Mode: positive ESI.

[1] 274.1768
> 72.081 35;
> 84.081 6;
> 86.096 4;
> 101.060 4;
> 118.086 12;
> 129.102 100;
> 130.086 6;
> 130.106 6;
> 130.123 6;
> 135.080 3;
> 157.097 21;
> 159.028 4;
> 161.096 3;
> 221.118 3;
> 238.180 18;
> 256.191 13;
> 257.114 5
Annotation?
Likely formula C12H23N3O4 ([M+H]+, ion C12H24N3O4+). (p = 0.95). Elutes at 53 s.
Ranked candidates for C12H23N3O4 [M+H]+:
Gly-Val-Val, CC(C)C(NC(=O)C(NC(=O)CN)C(C)C)C(=O)O (0.45)
Val-Gly-Val, CC(C)C(N)C(=O)NCC(=O)NC(C(=O)O)C(C)C (0.05)
something else (0.50)

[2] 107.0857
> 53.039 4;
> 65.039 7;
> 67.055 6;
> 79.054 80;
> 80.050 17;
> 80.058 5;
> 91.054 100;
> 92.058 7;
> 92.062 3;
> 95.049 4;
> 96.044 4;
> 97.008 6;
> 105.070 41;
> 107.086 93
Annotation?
Composition C8H11+; not identified further. (p = 1.00). Elutes at 57 s.
Ranked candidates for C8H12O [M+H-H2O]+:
2,5-dimethylcyclohexa-2,4-dien-1-ol, CC1=CC=C(C)C(O)C1 (0.07)
1,5-dimethylcyclohexa-2,4-dien-1-ol, CC1=CC=CC(C)(O)C1 (0.06)
1,4-dimethylcyclohexa-2,4-dien-1-ol, CC1=CCC(C)(O)C=C1 (0.05)
something else (0.82)

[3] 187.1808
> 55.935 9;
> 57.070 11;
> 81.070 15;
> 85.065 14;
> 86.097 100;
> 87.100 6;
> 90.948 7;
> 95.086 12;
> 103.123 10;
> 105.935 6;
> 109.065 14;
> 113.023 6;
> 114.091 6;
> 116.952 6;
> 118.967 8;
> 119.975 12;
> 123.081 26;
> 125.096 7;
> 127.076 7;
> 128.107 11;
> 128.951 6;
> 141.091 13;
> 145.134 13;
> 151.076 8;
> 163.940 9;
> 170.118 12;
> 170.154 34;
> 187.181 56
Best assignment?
Likely formula C10H22N2O ([M+H]+, ion C10H23N2O+). (p = 0.96). Elutes at 52 s.
Ranked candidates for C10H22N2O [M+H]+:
C5:0 Cadaverine, CCCCC(=O)NCCCCCN (in silico) (0.07)
N-(5-aminopentyl)-3-methylbutanamide, CC(C)CC(=O)NCCCCCN (in silico) (0.03)
something else (0.90)

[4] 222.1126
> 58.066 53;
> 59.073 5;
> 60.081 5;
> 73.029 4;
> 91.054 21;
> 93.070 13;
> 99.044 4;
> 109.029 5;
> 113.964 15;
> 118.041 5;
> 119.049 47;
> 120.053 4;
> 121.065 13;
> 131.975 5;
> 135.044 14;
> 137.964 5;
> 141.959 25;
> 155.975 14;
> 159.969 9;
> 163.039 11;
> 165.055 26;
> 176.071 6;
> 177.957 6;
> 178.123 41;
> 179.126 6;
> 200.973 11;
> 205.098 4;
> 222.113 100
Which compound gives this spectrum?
Composition C12H16NO3+; not identified further. (p = 1.00). Elutes at 57 s.

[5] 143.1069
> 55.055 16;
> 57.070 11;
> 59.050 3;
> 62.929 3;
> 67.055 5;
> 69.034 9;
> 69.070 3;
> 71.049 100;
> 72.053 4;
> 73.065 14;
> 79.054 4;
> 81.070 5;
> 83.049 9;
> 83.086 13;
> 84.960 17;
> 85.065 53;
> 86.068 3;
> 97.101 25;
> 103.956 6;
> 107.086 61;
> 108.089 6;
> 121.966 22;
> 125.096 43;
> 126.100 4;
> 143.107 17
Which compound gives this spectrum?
Composition C8H15O2+; not identified further. (p = 1.00). Elutes at 56 s.

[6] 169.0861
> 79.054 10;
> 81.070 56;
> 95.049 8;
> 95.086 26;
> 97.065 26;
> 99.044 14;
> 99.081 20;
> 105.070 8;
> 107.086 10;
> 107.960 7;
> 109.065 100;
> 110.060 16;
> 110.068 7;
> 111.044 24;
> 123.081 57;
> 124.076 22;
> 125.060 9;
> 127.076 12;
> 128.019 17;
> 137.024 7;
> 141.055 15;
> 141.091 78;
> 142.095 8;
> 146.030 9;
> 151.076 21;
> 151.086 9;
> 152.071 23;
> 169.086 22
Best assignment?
Composition C9H13O3+; not identified further. (p = 0.99). Elutes at 54 s.

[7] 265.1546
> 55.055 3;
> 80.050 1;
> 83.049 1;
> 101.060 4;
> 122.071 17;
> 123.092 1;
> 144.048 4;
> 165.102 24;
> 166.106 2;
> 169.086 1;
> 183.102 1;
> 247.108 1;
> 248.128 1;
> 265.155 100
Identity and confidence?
Composition C14H21N2O3+; not identified further. (p = 0.99). Elutes at 55 s.

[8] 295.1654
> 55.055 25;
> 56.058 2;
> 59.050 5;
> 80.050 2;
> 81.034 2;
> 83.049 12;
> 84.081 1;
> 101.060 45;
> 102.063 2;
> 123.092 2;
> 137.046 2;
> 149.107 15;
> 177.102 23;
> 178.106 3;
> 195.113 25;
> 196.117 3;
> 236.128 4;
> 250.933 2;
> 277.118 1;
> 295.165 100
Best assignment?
Composition C15H23N2O4+; not identified further. (p = 0.95). Elutes at 54 s.

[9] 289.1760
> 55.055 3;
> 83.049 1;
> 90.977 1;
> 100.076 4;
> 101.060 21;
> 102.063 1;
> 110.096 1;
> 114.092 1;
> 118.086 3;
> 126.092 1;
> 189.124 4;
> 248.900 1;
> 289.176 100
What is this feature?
Composition C13H25N2O5+; not identified further. (p = 1.00). Elutes at 54 s.

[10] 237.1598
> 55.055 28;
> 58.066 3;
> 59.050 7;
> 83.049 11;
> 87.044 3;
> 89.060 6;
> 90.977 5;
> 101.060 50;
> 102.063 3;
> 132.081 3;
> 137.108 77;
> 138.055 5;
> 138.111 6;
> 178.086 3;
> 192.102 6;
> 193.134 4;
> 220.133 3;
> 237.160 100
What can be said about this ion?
Composition C13H21N2O2+; not identified further. (p = 0.99). Elutes at 58 s.

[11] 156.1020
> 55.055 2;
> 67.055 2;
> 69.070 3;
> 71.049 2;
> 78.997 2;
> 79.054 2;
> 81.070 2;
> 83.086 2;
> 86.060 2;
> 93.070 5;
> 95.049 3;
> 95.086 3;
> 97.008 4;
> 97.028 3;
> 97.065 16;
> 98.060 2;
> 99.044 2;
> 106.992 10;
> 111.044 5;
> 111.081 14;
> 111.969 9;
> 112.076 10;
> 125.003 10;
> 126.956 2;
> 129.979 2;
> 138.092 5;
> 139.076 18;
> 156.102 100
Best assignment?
Composition C8H14NO2+; not identified further. (p = 0.94). Elutes at 58 s.

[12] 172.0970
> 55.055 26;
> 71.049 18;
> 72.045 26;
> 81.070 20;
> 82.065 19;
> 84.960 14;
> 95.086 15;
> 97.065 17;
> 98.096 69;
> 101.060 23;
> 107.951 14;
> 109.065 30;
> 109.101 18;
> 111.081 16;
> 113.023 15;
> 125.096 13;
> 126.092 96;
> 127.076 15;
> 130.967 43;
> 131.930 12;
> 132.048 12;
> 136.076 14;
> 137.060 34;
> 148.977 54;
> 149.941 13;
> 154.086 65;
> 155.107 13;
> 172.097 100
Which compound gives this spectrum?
Composition C8H14NO3+; not identified further. (p = 0.99). Elutes at 51 s.

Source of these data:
Source: Homo sapiens
Instrument: Q Exactive
Study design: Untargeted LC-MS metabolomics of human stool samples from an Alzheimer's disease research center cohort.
Material: stool
Dataset: U19 Stanford ADRC Samples
MassIVE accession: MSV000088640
